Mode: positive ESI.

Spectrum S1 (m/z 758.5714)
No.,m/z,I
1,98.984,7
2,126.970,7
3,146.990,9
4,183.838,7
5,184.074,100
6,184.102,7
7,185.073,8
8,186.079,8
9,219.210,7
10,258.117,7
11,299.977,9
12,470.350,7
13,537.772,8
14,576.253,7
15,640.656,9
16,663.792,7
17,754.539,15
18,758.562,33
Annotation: C42H81NO8P+; most likely C42H80NO8P as [M+H]+. No structure assigned. Class: Glycerophospholipids. RT = 29.2 min

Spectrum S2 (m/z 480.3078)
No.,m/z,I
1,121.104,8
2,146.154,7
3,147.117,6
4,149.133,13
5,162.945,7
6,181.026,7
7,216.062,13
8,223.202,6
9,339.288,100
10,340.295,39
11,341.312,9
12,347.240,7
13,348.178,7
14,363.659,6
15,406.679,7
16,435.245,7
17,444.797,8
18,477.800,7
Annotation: The ion is C23H47NO7P+. Class: Glycerophospholipids. RT = 33.9 min

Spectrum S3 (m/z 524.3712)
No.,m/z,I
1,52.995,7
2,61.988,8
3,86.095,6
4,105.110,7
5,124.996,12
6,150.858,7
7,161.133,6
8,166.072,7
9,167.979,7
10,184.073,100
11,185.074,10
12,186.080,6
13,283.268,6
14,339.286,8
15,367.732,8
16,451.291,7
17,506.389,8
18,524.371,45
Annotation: The ion is C26H55NO7P+. Class: Glycerophospholipids. RT = 37.0 min

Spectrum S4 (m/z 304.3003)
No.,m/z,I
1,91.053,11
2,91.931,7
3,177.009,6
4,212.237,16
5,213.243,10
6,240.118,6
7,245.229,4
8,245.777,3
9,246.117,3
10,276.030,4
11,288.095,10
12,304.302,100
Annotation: The ion is C21H38N+. Class: Benzene and substituted derivatives. RT = 40.3 min

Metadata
Organism or sample type: Mus musculus
Instrument: maXis
Material: brain
Study: Autism MIA mouse model 20140808
Tags: proteomics
